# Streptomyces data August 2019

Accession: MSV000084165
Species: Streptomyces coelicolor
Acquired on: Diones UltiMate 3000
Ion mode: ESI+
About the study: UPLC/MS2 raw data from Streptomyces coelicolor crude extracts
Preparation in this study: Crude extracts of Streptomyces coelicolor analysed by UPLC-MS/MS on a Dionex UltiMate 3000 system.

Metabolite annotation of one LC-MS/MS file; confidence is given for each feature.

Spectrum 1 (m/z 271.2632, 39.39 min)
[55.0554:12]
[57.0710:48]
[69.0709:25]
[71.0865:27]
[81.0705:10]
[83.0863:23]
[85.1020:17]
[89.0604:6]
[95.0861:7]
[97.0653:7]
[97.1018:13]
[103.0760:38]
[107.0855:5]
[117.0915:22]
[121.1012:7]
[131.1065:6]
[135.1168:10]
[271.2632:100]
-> Fragment formulas: 103.0760 C5H11O2+, 57.0710 C4H9+. Ion C17H35O2+, likely [M+H]+ of C17H34O2; structure open. Confidence 0.99.
Structure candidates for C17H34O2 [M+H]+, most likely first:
  Methyl hexadecanoate, CCCCCCCCCCCCCCCC(=O)OC 38%
  other 62%

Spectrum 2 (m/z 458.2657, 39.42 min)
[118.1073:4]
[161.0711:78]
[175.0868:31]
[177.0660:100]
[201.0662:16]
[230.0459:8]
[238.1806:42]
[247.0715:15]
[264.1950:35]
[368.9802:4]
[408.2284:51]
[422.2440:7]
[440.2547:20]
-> Not annotated.

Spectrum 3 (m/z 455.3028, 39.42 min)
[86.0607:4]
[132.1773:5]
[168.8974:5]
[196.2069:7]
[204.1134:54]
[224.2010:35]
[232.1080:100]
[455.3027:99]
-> No annotation.

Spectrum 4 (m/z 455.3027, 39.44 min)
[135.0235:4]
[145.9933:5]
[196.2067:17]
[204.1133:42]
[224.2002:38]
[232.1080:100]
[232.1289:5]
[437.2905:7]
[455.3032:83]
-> Unknown.

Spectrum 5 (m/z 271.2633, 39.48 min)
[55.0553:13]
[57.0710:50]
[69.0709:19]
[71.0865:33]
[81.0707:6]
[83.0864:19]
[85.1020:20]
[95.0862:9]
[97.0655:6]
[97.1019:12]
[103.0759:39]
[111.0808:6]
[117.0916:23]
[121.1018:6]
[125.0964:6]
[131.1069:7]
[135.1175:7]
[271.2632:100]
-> Assigned ions: 103.0759 C5H11O2+, 71.0865 C5H11+, 57.0710 C4H9+. Ion C17H35O2+, likely [M+H]+ of C17H34O2; structure open. Likely class: Fatty Acyls. Confidence 0.99.
Structure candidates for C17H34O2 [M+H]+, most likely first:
  Methyl hexadecanoate, CCCCCCCCCCCCCCCC(=O)OC 38%
  other 62%

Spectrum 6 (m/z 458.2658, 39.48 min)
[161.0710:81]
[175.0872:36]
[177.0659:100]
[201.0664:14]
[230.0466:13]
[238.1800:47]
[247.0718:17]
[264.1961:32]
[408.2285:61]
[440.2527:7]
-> Unknown.

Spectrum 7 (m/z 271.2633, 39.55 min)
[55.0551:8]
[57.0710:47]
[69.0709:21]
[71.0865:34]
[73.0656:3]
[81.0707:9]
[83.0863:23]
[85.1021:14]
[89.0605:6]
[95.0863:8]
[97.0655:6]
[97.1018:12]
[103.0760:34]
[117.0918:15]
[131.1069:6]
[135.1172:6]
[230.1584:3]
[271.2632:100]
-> Peaks explained: 117.0918 C6H13O2+, 103.0760 C5H11O2+, 83.0863 C6H11+, 71.0865 C5H11+, 69.0709 C5H9+, 57.0710 C4H9+. Ion C17H35O2+, likely [M+H]+ of C17H34O2; structure open. Confidence 0.99.
Structure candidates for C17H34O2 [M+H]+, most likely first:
  Methyl hexadecanoate, CCCCCCCCCCCCCCCC(=O)OC 38%
  other 62%

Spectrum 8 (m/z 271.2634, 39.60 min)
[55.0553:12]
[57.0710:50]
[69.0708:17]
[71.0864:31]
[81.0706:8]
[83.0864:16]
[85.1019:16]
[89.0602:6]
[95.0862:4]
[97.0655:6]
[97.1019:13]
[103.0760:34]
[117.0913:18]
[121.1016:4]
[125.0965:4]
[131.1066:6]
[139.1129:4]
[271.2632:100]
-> Peaks explained: 117.0913 C6H13O2+, 103.0760 C5H11O2+, 71.0864 C5H11+, 57.0710 C4H9+. Ion C17H35O2+, likely [M+H]+ of C17H34O2; structure open. Likely class: Fatty Acyls. Confidence 0.99.
Structure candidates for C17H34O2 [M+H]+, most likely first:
  Methyl hexadecanoate, CCCCCCCCCCCCCCCC(=O)OC 38%
  other 62%

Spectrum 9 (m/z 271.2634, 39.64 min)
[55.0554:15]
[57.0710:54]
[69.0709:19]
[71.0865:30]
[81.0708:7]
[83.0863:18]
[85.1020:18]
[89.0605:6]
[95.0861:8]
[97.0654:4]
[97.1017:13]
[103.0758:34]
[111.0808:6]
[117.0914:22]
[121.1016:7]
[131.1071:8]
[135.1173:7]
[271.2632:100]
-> Main product ions: 117.0914 C6H13O2+, 103.0758 C5H11O2+, 71.0865 C5H11+, 57.0710 C4H9+. Ion C17H35O2+, likely [M+H]+ of C17H34O2; structure open. Confidence 0.99.
Structure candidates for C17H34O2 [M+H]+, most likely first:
  Methyl hexadecanoate, CCCCCCCCCCCCCCCC(=O)OC 38%
  other 62%

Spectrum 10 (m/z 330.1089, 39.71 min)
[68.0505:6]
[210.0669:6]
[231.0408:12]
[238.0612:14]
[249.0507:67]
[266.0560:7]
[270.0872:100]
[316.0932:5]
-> Unknown.

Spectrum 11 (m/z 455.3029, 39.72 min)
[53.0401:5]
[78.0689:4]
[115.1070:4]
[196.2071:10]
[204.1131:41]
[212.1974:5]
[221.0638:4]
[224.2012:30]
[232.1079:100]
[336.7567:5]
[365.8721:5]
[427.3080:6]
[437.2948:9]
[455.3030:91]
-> No confident match or formula.

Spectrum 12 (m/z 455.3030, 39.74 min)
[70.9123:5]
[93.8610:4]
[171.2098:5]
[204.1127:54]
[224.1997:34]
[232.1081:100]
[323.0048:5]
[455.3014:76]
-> No confident match or formula.

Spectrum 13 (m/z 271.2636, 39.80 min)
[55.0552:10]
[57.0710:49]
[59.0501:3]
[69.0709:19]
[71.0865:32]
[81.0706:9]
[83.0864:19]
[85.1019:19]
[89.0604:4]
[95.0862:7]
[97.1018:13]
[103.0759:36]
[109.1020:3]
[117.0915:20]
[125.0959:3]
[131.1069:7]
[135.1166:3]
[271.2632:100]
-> Main product ions: 103.0759 C5H11O2+, 71.0865 C5H11+, 57.0710 C4H9+. Ion C17H35O2+, likely [M+H]+ of C17H34O2; structure open. Confidence 0.99.
Structure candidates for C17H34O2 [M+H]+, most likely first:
  Methyl hexadecanoate, CCCCCCCCCCCCCCCC(=O)OC 38%
  other 62%

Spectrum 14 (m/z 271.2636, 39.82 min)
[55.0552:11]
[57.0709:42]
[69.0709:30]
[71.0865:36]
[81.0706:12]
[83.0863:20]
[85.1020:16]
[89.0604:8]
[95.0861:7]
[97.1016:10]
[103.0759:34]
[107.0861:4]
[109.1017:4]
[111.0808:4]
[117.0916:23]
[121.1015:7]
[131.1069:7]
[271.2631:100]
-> Assigned ions: 103.0759 C5H11O2+, 71.0865 C5H11+, 69.0709 C5H9+, 57.0709 C4H9+. Ion C17H35O2+, likely [M+H]+ of C17H34O2; structure open. Confidence 0.99.
Structure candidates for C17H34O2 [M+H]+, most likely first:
  Methyl hexadecanoate, CCCCCCCCCCCCCCCC(=O)OC 38%
  other 62%

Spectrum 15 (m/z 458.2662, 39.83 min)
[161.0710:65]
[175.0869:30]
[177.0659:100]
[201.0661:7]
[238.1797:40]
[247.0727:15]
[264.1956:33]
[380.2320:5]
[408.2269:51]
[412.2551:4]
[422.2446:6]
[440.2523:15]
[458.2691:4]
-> No annotation.

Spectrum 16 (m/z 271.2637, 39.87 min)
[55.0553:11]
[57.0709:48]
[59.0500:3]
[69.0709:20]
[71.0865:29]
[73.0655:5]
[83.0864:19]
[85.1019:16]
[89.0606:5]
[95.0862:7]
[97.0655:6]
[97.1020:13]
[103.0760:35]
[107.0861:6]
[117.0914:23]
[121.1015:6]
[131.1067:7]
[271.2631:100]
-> Fragments: 117.0914 C6H13O2+, 103.0760 C5H11O2+, 71.0865 C5H11+, 57.0709 C4H9+. Ion C17H35O2+, likely [M+H]+ of C17H34O2; structure open. Confidence 0.99.
Structure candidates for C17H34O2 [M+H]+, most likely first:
  Methyl hexadecanoate, CCCCCCCCCCCCCCCC(=O)OC 38%
  other 62%

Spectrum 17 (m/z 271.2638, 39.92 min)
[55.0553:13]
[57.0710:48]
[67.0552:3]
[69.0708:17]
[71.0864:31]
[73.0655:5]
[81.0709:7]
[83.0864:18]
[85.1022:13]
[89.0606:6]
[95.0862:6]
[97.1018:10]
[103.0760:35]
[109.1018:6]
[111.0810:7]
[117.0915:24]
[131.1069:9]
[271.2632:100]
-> Fragment formulas: 103.0760 C5H11O2+, 57.0710 C4H9+. Ion C17H35O2+, likely [M+H]+ of C17H34O2; structure open. Confidence 0.99.
Structure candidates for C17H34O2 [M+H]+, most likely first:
  Methyl hexadecanoate, CCCCCCCCCCCCCCCC(=O)OC 38%
  other 62%

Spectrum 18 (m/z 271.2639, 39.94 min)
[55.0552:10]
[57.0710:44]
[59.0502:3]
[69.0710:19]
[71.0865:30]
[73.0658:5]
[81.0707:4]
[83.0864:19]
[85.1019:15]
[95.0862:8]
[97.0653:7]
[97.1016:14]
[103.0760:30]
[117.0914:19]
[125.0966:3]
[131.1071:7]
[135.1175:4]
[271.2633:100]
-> Fragments: 117.0914 C6H13O2+, 103.0760 C5H11O2+, 83.0864 C6H11+, 71.0865 C5H11+, 69.0710 C5H9+, 57.0710 C4H9+. Ion C17H35O2+, likely [M+H]+ of C17H34O2; structure open. Likely class: Fatty Acyls. Confidence 0.99.
Structure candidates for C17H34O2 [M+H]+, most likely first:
  Methyl hexadecanoate, CCCCCCCCCCCCCCCC(=O)OC 38%
  other 62%

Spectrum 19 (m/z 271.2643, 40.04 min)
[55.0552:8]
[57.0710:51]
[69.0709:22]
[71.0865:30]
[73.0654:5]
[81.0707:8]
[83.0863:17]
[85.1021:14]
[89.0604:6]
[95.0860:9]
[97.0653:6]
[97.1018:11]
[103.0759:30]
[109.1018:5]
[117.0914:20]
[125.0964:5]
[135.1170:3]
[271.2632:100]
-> Fragment formulas: 103.0759 C5H11O2+, 71.0865 C5H11+, 69.0709 C5H9+, 57.0710 C4H9+. Ion C17H35O2+, likely [M+H]+ of C17H34O2; structure open. Likely class: Fatty Acyls. Confidence 0.99.
Structure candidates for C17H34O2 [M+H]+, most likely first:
  Methyl hexadecanoate, CCCCCCCCCCCCCCCC(=O)OC 38%
  other 62%

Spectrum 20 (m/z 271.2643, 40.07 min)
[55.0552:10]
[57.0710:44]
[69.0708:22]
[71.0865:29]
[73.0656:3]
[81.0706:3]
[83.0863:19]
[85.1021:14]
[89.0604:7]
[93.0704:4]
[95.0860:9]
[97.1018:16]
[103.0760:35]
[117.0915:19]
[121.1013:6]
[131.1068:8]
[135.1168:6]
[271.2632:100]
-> Main product ions: 103.0760 C5H11O2+, 57.0710 C4H9+. Ion C17H35O2+, likely [M+H]+ of C17H34O2; structure open. Confidence 0.99.
Structure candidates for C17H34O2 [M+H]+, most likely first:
  Methyl hexadecanoate, CCCCCCCCCCCCCCCC(=O)OC 38%
  other 62%
